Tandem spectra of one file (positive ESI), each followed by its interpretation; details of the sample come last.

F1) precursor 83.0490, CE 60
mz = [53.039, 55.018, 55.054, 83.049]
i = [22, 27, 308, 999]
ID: The ion is C5H7O+. Retention time: 55 s.
Peak formulas, by exact mass: 83.049 = C5H7O+ (precursor); 55.054 = C4H7+ (CO lost); 55.018 = C3H3O+ (C2H4 lost); 53.039 = C4H5+ (CH2O lost)

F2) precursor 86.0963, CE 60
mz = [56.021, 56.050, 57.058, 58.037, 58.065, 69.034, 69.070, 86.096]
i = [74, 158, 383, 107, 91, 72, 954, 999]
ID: The ion is C5H12N+. Retention time: 58 s.
Peak formulas, by exact mass: 86.096 = C5H12N+ (precursor); 69.070 = C5H9+ (NH3 lost); 58.065 = C3H8N+ (C2H4 lost); 56.050 = C3H6N+ (C2H6 lost)

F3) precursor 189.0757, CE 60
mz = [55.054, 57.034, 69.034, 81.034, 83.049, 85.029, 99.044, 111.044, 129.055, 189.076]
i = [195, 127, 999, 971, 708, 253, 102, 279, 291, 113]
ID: The ion is C8H13O5+. Retention time: 62 s.
Peak formulas, by exact mass: 189.076 = C8H13O5+ (precursor); 129.055 = C6H9O3+ (C2H4O2 lost); 111.044 = C6H7O2+ (C2H6O3 lost); 99.044 = C5H7O2+ (C3H6O3 lost); 85.029 = C4H5O2+; 83.049 = C5H7O+; 81.034 = C5H5O+; 69.034 = C4H5O+; 57.034 = C3H5O+; 55.054 = C4H7+

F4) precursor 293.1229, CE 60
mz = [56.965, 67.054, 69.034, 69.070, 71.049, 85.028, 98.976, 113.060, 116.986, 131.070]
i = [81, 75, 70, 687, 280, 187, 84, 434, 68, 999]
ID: Likely formula C12H20O8 ([M+H]+, ion C12H21O8+). Retention time: 68 s.
Peak formulas, by exact mass: 131.070 = C6H11O3+; 113.060 = C6H9O2+; 85.028 = C4H5O2+; 71.049 = C4H7O+; 69.070 = C5H9+; 69.034 = C4H5O+; 67.054 = C5H7+

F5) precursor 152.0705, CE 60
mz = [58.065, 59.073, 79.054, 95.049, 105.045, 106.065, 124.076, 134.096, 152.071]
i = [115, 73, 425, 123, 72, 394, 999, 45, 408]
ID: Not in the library, but it fragments like Atranol (Cc1cc(O)c(C=O)c(O)c1) offset by -0.9840 = +HN -O. Ion C8H10NO2+, neutral C8H9NO2. Reads as O replaced by NH (such as acid to amide). Treat the relationship as a lead only. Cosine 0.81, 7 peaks. Retention time: 69 s.
Peak formulas, by exact mass: 152.071 = C8H10NO2+ (precursor); 124.076 = C7H10NO+ (CO lost); 106.065 = C7H8N+ (CH2O2 lost); 95.049 = C6H7O+ (C2H3NO lost); 79.054 = C6H7+ (C2H3NO2 lost)

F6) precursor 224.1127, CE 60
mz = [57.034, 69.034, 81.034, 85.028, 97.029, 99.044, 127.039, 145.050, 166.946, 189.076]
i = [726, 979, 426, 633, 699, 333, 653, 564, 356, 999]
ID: The ion is C8H18NO6+. Retention time: 70 s.
Peak formulas, by exact mass: 189.076 = C8H13O5+ (H2O + NH3 lost); 145.050 = C6H9O4+ (C2H9NO2 lost); 127.039 = C6H7O3+ (C2H11NO3 lost); 99.044 = C5H7O2+; 97.029 = C5H5O2+; 85.028 = C4H5O2+; 81.034 = C5H5O+; 69.034 = C4H5O+; 57.034 = C3H5O+

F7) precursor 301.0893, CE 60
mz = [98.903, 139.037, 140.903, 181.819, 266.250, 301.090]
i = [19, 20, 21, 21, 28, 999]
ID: Unknown. Retention time: 73 s.

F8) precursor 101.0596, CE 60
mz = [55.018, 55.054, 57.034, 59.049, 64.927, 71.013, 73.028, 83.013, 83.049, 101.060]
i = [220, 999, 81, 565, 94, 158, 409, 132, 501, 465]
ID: Likely formula C5H8O2 ([M+H]+, ion C5H9O2+). Retention time: 74 s.
Peak formulas, by exact mass: 101.060 = C5H9O2+ (precursor); 83.049 = C5H7O+ (H2O lost); 73.028 = C3H5O2+ (C2H4 lost); 71.013 = C3H3O2+ (C2H6 lost); 59.049 = C3H7O+ (C2H2O lost); 57.034 = C3H5O+ (C2H4O lost); 55.054 = C4H7+ (CH2O2 lost); 55.018 = C3H3O+ (C2H6O lost)

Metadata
Acquired on: Thermo Q Exactive Orbitrap
Method: positive mode, data-dependent top5 MS2
Run type: pooled QC
Sample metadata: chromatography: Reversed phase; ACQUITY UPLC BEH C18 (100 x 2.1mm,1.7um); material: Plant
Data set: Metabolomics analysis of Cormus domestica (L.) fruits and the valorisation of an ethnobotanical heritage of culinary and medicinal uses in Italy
